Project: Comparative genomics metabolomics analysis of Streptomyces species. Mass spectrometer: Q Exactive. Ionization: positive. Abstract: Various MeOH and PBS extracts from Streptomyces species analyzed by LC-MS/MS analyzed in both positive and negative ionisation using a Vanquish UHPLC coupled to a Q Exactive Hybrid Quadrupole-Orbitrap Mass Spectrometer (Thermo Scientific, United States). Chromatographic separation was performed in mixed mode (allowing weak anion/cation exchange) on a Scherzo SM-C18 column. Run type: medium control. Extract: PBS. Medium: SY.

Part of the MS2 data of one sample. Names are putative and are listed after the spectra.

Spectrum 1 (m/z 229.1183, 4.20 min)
70.0658(100)(C4H8N+) 86.0971(9)(C5H12N+) 109.0764(17)(C6H9N2+) 137.0710(20)(C7H9N2O+ (C3H8O3 lost)) 151.0866(23)(C8H11N2O+ (C2H6O3 lost)) 165.1023(13)(C9H13N2O+ (CH2O2 + H2O lost))
183.1131(9)(C9H15N2O2+ (CH2O2 lost)) 193.0973(17)(C10H13N2O2+ (2 H2O lost)) 211.1079(18)(C10H15N2O3+ (H2O lost)) 229.1187(45)(C10H17N2O4+ precursor)
Spectrum 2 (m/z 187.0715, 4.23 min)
70.0659(26)(C4H8N+) 72.0815(4) 99.0558(17)(C4H7N2O+ (C3H4O3 lost)) 115.0506(21)(C4H7N2O2+ (C3H4O2 lost)) 115.0870(6)(C5H11N2O+ (C2O3 lost)) 127.0504(16)(C5H7N2O2+ (C2H4O2 lost))
141.0659(7)(C6H9N2O2+ (CH2O2 lost)) 141.0743(6) 145.0608(23)(C5H9N2O3+ (C2H2O lost)) 169.0609(100)(C7H9N2O3+ (H2O lost))
Spectrum 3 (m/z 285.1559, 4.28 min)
70.0659(4)(C4H8N+) 72.0815(16)(C4H10N+) 114.0666(79)(C4H8N3O+) 126.0665(15)(C5H8N3O+) 126.0916(41)(C7H12NO+) 154.0859(4)(C8H12NO2+)
168.0768(100)(C7H10N3O2+) 172.0974(5)(C8H14NO3+) 186.0875(5)(C7H12N3O3+ (C5H9NO lost)) 285.1559(30)(C12H21N4O4+ precursor)
Spectrum 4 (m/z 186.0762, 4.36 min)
70.0659(8) 84.0451(13) 85.0291(28)(C4H5O2+) 98.0605(8) 112.0761(46)(C6H10NO+ (C2H2O3 lost)) 114.0554(40)(C5H8NO2+ (C3H4O2 lost))
126.0552(25)(C6H8NO2+ (C2H4O2 lost)) 140.0708(100)(C7H10NO2+ (CH2O2 lost)) 144.0658(11) 186.0761(21)(C8H12NO4+ precursor)
Spectrum 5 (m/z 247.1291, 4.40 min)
86.0971(100)(C5H12N+) 88.0399(53)(C3H6NO2+) 110.0241(14)(C5H4NO2+) 132.1021(63)(C6H14NO2+) 141.1024(31)(C7H13N2O+) 166.0864(24)(C9H12NO2+ (CH7NO3 lost))
187.1078(17)(C8H15N2O3+ (C2H4O2 lost)) 201.1235(47)(C9H17N2O3+ (CH2O2 lost)) 212.0919(23)(C10H14NO4+ (H2O + NH3 lost)) 247.1296(13)(C10H19N2O5+ precursor)
Spectrum 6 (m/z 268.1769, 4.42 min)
70.0659(7)(C4H8N+) 84.0815(7)(C5H10N+) 125.0713(12)(C6H9N2O+) 136.0620(100)(C5H6N5+) 195.1131(29)(C10H15N2O2+ (C2H7N3 lost)) 208.1447(14)(C11H18N3O+ (CH4N2O lost))
209.1287(31)(C11H17N2O2+ (CH5N3 lost)) 234.1239(4) 251.1508(5)(C12H19N4O2+ (NH3 lost)) 268.1771(65)(C12H22N5O2+ precursor)
Spectrum 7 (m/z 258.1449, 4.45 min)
70.0659(22)(C4H8N+) 72.0451(5)(C3H6NO+) 82.0657(3) 90.0556(3) 102.0554(16)(C4H8NO2+) 115.0869(100)(C5H11N2O+)
126.0552(5)(C6H8NO2+) 144.0657(49)(C6H10NO3+) 151.0868(4)(C8H11N2O+) 258.1486(9)
Spectrum 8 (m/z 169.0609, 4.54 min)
70.0659(32)(C4H8N+ (C3HNO3 lost)) 98.0606(16)(C5H8NO+ (C2HNO2 lost)) 99.0558(88)(C4H7N2O+ (C3H2O2 lost)) 111.0445(23)(C6H7O2+ (CH2N2O lost)) 115.0505(100)(C4H7N2O2+ (C3H2O lost)) 126.0221(16)
127.0504(41)(C5H7N2O2+ (C2H2O lost)) 141.0657(16)(C6H9N2O2+ (CO lost)) 145.0609(71) 169.0611(65)(C7H9N2O3+ precursor)
Spectrum 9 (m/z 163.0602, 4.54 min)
71.0499(17)(C4H7O+ (C2H4O4 lost)) 83.0133(19)(C4H3O2+ (C2H8O3 lost)) 85.0291(23)(C4H5O2+ (C2H6O3 lost)) 91.0553(14) 99.0446(43)(C5H7O2+ (CH2O2 + H2O lost)) 107.0858(16)
117.0551(100)(C5H9O3+ (CH2O2 lost)) 117.0707(15) 139.9833(15) 145.0495(27)(C6H9O4+ (H2O lost))
Spectrum 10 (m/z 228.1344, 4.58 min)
70.0658(21)(C4H8N+) 72.0451(15)(C3H6NO+) 84.0814(3) 114.0553(53)(C5H8NO2+) 115.0869(100)(C5H11N2O+) 129.1024(6)(C6H13N2O+ (C4H5NO2 lost))
151.0866(3) 169.0971(4)(C8H13N2O2+ (C2H5NO lost)) 186.1857(3) 228.1353(6)(C10H18N3O3+ precursor)
Spectrum 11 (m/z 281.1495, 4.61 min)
72.0815(18)(C4H10N+ valine immonium) 91.0548(11)(C7H7+ benzyl/tropylium) 108.0449(2) 119.0495(12)(C8H7O+) 121.0651(2)(C8H9O+) 136.0759(100)(C8H10NO+ tyrosine immonium)
182.0811(3)(C9H12NO3+ (C5H9NO lost)) 235.1439(2)(C13H19N2O2+ (CH2O2 lost)) 249.1238(2) 281.1528(9)(C14H21N2O4+ precursor)
Spectrum 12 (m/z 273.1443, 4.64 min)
70.0660(6)(C4H8N+) 147.0917(13)(C9H11N2+) 165.1026(10)(C9H13N2O+) 175.0866(10)(C10H11N2O+ (C2H10O4 lost)) 177.1024(16)(C10H13N2O+ (C2H8O4 lost)) 191.1180(11)(C11H15N2O+ (CH6O4 lost))
219.1130(25)(C12H15N2O2+ (3 H2O lost)) 237.1233(21)(C12H17N2O3+ (2 H2O lost)) 255.1338(42)(C12H19N2O4+ (H2O lost)) 273.1445(100)(C12H21N2O5+ precursor)

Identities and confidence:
1 (229.1183): The ion is C10H17N2O4+.
2 (187.0715): Likely formula C7H10N2O4 ([M+H]+, ion C7H11N2O4+).
3 (285.1559): Likely formula C12H20N4O4 ([M+H]+, ion C12H21N4O4+).
4 (186.0762): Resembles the [M+H-H2O]+ spectrum of Monomethyl glutaric acid (COC(=O)CCCC(=O)O, m/z 129.0546); the precursor differs by +C2H3NO. 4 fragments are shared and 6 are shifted. Ion formula C8H12NO4+. The link is tentative.
5 (247.1291): aspartylleucine, C10H18N2O5, [M+H]+, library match (level 2). SMILES CC(C)CC(NC(=O)C(N)CC(=O)O)C(=O)O Regioisomers cannot be ruled out by MS2.
6 (268.1769): Precursor ion composition C12H22N5O2+; no structure assigned.
7 (258.1449): The ion is C11H20N3O4+.
8 (169.0609): The ion is C7H9N2O3+.
9 (163.0602): The ion is C6H11O5+.
10 (228.1344): Likely formula C10H17N3O3 ([M+H]+, ion C10H18N3O3+).
Ranked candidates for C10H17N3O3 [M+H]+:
- CC(=O)NCCC(=O)NC1CCCNC1=O (in silico): 19%
- other: 81%
11 (281.1495): Tyrosyl-Valine, C14H20N2O4, [M+H]+, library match (level 2). SMILES CC(C)C(NC(=O)C(N)Cc1ccc(O)cc1)C(=O)O Stereochemistry is not determined.
12 (273.1443): Likely formula C12H20N2O5 ([M+H]+, ion C12H21N2O5+).
Ranked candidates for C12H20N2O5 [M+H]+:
- 4-[5-(3,4-dihydroxybutyl)pyrazin-2-yl]butane-1,2,3-triol, OCC(O)CCc1cnc(CC(O)C(O)CO)cn1: 22%
- 1-[6-(4-hydroxybutyl)pyrazin-2-yl]butane-1,2,3,4-tetrol, OCCCCc1cncc(C(O)C(O)C(O)CO)n1: 6%
- 4-[6-(2,3-dihydroxybutyl)pyrazin-2-yl]butane-1,2,3-triol, CC(O)C(O)Cc1cncc(CC(O)C(O)CO)n1: 4%
- 4-[5-(2,3-dihydroxybutyl)pyrazin-2-yl]butane-1,2,3-triol, CC(O)C(O)Cc1cnc(CC(O)C(O)CO)cn1: 3%
- other: 65%
